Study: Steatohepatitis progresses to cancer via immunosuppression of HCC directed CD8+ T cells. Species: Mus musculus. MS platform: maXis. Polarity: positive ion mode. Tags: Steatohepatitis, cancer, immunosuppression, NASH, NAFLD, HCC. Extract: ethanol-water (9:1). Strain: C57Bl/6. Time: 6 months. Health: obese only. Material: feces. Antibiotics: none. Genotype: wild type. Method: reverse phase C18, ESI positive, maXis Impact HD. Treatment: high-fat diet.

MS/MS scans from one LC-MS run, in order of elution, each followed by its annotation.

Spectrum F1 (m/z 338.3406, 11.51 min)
338.341   100 C22H44NO+ (precursor)
321.314   12 C22H41O+ (loss of NH3)
303.305   5 C22H39+ (loss of H2O + NH3)
97.101   3 C7H13+
322.315   3
83.085   3 C6H11+
135.117   2 C10H15+
142.120   2
128.106   2 C7H14NO+
149.133   2 C11H17+ (loss of C11H27NO)
170.154   2 C10H20NO+ (loss of C12H24)
114.092   2 C6H12NO+
198.185   2 C12H24NO+ (loss of C10H20)
111.116   2 C8H15+
226.215   2 C14H28NO+ (loss of C8H16)
111.079   2 C7H11O+
156.137   1 C9H18NO+ (loss of C13H26)
163.147   1 C12H19+ (loss of C10H25NO)
Which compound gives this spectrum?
Lipid FA 22:1 amide (C22H43NO, [M+H]+), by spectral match. Double-bond position and branching are not determined. Belongs to fatty acid amide.

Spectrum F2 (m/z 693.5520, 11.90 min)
552.534   100 C35H70NO3+ (loss of C2H8NO4P)
693.553   41 C37H78N2O7P+ (precursor)
553.538   31
326.304   8 C20H40NO2+
308.292   8 C20H38NO+
534.524   7 C35H68NO2+ (loss of C2H10NO5P)
554.545   5 C35H72NO3+ (loss of C2H6NO4P)
327.310   4
Identity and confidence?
[M+H]+ of PE-Cer 35:0;O3, C37H77N2O7P. Estimated probability 0.90.

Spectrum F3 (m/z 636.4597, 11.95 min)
495.442   100 C31H59O4+ (loss of C2H8NO4P)
636.455   29 C33H67NO8P+ (precursor)
496.446   28
633.503   19
109.102   7
634.510   7
633.411   6
634.417   5
601.408   5
454.361   5 C23H53NO5P+ (loss of C10H14O3)
615.500   4
264.273   4
137.073   4
291.237   4
226.221   4
229.147   3
497.445   3
227.098   3
What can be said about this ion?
phosphatidylethanolamine; PE 28:0; C33H66NO8P; [M+H]+. Sum composition; the individual chains are not resolved.

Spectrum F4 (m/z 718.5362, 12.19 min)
577.521   100 C37H69O4+ (loss of C2H8NO4P)
718.537   49 C39H77NO8P+ (precursor)
578.518   48
184.072   38 C5H15NO4P+
308.293   33 C20H38NO+
309.301   15
282.278   12 C18H36NO+
326.302   12 C20H40NO2+
167.139   11
306.282   11
579.435   10 C31H64O7P+ (loss of C8H13NO)
715.854   10
715.907   10
306.204   9 C18H28NO3+
343.160   9
715.524   9
240.240   9
607.501   9 C34H72O6P+ (loss of C5H5NO2)
Best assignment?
Ion formula C39H77NO8P+; adduct and structure open. Likely class: Glycerophospholipids. Estimated probability 1.00.

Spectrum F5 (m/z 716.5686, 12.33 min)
264.267   100 C18H34N+
698.557   47 C40H76NO8+ (loss of H2O)
536.503   39 C34H66NO3+ (loss of C6H12O6)
699.556   27
265.268   22
252.268   21 C17H34N+
518.492   19 C34H64NO2+ (loss of C6H14O7)
282.279   16 C18H36NO+
537.505   11
520.508   7 C34H66NO2+ (loss of C6H12O7)
577.516   7 C37H69O4+ (loss of C3H9NO5)
184.072   6
506.492   5 C33H64NO2+
578.531   5
253.269   5
519.498   4
554.522   4
254.245   4 C16H32NO+
What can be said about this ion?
C40H78NO9+; most likely C40H77NO9 as [M+H]+. No structure assigned. Likely class: Sphingolipids. Estimated probability 0.97.

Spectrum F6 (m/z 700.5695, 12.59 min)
264.268   100 C18H34N+
682.560   45 C40H76NO7+ (loss of H2O)
683.563   33
520.511   31
282.281   22
252.266   19 C17H34N+
698.449   17
265.271   17
697.529   15
521.513   14
561.484   12
538.516   12 C34H68NO3+ (loss of C6H10O5)
697.477   8
684.568   7
698.932   6
663.435   6
700.569   6 C40H78NO8+ (precursor)
625.408   5
Identity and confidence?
Head-group and chain ions give hexosylceramide: HexCer 18:1;O2/16:0, C40H77NO8, [M+H]+. Double-bond positions are not determined.

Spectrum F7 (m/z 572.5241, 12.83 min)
572.526   100 C34H70NO5+ (precursor)
554.513   28 C34H68NO4+ (loss of H2O)
282.278   24 C18H36NO+
264.267   16 C18H34N+
300.285   8
536.505   7 C34H66NO3+ (loss of 2 H2O)
555.522   7
252.268   5 C17H34N+
265.252   5 C18H33O+
537.512   4
556.515   3
283.285   3
301.292   3
569.576   2
318.306   2
569.494   2
270.277   2 C17H36NO+
266.248   2 C17H32NO+
Annotation?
C34H70NO5+; most likely C34H69NO5 as [M+H]+. No structure assigned. Estimated probability 0.97.

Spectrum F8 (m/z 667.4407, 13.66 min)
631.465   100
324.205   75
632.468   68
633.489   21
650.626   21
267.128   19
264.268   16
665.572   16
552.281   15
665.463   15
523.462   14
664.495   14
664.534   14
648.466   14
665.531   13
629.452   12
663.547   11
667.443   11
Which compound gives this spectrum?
Unknown.

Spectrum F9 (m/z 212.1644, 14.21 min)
130.086   100 C6H12NO2+ (loss of C6H10)
212.162   83 C12H22NO2+ (precursor)
123.041   19
173.087   14
82.947   12
153.164   11 C11H21+ (loss of CHNO2)
Identity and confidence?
C12H22NO2+; most likely C12H21NO2 as [M+H]+. No structure assigned. Estimated probability 0.91.
